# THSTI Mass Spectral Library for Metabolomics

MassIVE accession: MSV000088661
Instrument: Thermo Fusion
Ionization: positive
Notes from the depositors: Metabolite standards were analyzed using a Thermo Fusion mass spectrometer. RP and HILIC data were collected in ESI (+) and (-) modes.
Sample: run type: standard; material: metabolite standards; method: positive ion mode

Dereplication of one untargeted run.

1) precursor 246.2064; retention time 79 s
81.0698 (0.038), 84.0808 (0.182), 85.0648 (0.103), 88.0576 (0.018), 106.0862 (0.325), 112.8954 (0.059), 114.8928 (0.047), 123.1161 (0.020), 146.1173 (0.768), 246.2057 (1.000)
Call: C13H28NO3+; most likely C13H27NO3 as [M+H]+. No structure assigned. (p = 0.99).
Structure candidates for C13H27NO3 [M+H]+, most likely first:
  CC1(C)CC(O)CC(C)(C)N1CCOCCO (in silico) 0.17
  CC(C)(O)CON1C(C)(C)CC(O)CC1(C)C 0.09
  something else 0.74
Peak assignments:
  246.2057 precursor
  146.1173 C7H16NO2+
  106.0862 C4H12NO2+
  85.0648 C5H9O+
  84.0808 C5H10N+
  81.0698 C6H9+

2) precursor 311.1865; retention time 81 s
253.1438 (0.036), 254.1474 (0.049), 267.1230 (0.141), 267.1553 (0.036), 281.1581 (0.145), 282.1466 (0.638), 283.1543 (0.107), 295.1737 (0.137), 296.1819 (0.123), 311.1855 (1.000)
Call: Not annotated.

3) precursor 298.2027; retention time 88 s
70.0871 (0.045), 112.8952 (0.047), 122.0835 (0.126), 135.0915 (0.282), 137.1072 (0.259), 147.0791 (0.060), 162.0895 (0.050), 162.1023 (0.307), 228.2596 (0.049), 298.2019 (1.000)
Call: C17H24N5+; most likely C17H23N5 as [M+H]+. No structure assigned. (p = 0.80).
Structure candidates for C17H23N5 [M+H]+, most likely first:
  1,2-bis[4-(dimethylamino)phenyl]guanidine, CN(C)c1ccc(N=C(N)Nc2ccc(N(C)C)cc2)cc1 0.43
  CC(C)c1ncc(CN2CCCC(c3cnccn3)C2)cn1 0.05
  something else 0.52
Peak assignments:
  298.2019 precursor
  162.1023 C9H12N3+
  162.0895 C8H10N4+•
  147.0791 C8H9N3+•
  137.1072 C8H13N2+
  135.0915 C8H11N2+
  122.0835 C7H10N2+•

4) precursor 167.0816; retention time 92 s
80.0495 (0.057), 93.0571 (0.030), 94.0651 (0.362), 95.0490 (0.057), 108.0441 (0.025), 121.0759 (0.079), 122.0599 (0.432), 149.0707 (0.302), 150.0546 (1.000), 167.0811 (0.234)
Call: C8H11N2O2+; most likely C8H10N2O2 as [M+H]+. No structure assigned. (p = 0.76).
Structure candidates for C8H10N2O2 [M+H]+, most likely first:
  5-(hydroxymethyl)-4-methanimidoyl-2-methylpyridin-3-ol, Cc1ncc(CO)c(C=N)c1O 0.12
  Cc1ncc(CN)c(C=O)c1O (in silico) 0.03
  something else 0.85
Peak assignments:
  167.0811 precursor
  150.0546 C8H8NO2+
  149.0707 C8H9N2O+
  122.0599 C7H8NO+
  121.0759 C7H9N2+
  95.0490 C6H7O+
  94.0651 C6H8N+
  80.0495 C5H6N+

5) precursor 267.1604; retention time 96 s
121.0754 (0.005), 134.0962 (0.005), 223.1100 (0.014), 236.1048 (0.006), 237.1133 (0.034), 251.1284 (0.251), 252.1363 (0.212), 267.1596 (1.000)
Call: Composition C16H19N4+; not identified further. (p = 0.98).
Peak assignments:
  267.1596 precursor
  252.1363 C15H16N4+•
  251.1284 C15H15N4+
  237.1133 C14H13N4+

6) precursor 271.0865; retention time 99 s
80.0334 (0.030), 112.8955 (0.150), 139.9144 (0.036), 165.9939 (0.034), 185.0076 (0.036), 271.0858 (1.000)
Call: No annotation.

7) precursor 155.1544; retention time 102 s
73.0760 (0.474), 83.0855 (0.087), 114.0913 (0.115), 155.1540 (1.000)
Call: Composition C9H19N2+; not identified further. (p = 0.99).
Structure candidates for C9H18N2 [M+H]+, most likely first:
  N'-cyclohexyl-N,N-dimethylmethanimidamide, CN(C)C=NC1CCCCC1 0.14
  N'-cyclohexylpropanimidamide, CCC(N)=NC1CCCCC1 0.11
  N-cyclohexyl-N-methylethanimidamide, CC(=N)N(C)C1CCCCC1 0.03
  something else 0.72
Peak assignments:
  155.1540 precursor
  83.0855 C6H11+
  73.0760 C3H9N2+

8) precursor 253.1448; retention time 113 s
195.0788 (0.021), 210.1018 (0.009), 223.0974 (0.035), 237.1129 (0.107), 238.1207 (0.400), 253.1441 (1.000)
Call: Composition C15H17N4+; not identified further. (p = 0.99).
Peak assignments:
  253.1441 precursor
  238.1207 C14H14N4+•
  237.1129 C14H13N4+
  223.0974 C13H11N4+

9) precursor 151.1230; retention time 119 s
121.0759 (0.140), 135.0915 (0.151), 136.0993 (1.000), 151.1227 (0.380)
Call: C9H15N2+; most likely C9H14N2 as [M+H]+. No structure assigned. (p = 0.99).
Structure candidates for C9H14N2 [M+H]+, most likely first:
  2-ethyl-3,5,6-trimethylpyrazine, CCc1nc(C)c(C)nc1C 0.15
  3,5-diethyl-2-methylpyrazine, CCc1cnc(C)c(CC)n1 0.07
  Diethylmethyl pyrazine, CCc1ncc(C)nc1CC 0.06
  2,5-diethyl-3-methylpyrazine, CCc1cnc(CC)c(C)n1 0.04
  something else 0.68
Peak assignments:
  151.1227 precursor
  136.0993 C8H12N2+•
  135.0915 C8H11N2+
  121.0759 C7H9N2+

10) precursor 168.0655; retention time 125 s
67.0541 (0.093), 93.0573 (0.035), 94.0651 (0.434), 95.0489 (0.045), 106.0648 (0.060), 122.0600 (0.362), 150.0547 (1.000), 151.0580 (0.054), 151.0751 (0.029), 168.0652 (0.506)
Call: C8H10NO3+; most likely C8H9NO3 as [M+H]+. No structure assigned. (p = 0.98).
Structure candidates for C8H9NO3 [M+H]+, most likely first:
  Pyridoxal, Cc1ncc(CO)c(C=O)c1O 0.15
  something else 0.85
Peak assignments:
  168.0652 precursor
  150.0547 C8H8NO2+
  122.0600 C7H8NO+
  106.0648 C7H8N+
  95.0489 C6H7O+
  94.0651 C6H8N+
  67.0541 C5H7+

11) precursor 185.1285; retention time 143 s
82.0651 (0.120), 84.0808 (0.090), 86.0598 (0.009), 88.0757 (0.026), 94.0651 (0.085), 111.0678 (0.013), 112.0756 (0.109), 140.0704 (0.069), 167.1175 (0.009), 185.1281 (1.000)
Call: Composition C9H17N2O2+; not identified further. (p = 1.00).
Peak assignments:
  185.1281 precursor
  167.1175 C9H15N2O+
  140.0704 C7H10NO2+
  112.0756 C6H10NO+
  94.0651 C6H8N+
  88.0757 C4H10NO+
  86.0598 C4H8NO+
  84.0808 C5H10N+
  82.0651 C5H8N+

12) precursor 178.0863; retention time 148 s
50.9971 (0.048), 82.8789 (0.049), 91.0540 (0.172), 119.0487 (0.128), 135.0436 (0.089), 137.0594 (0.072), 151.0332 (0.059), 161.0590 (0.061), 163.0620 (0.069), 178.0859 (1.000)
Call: Composition C10H12NO2+; not identified further. (p = 0.97).
Peak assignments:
  178.0859 precursor
  163.0620 C9H9NO2+•
  161.0590 C10H9O2+
  137.0594 C8H9O2+
  135.0436 C8H7O2+
  119.0487 C8H7O+
  91.0540 C7H7+
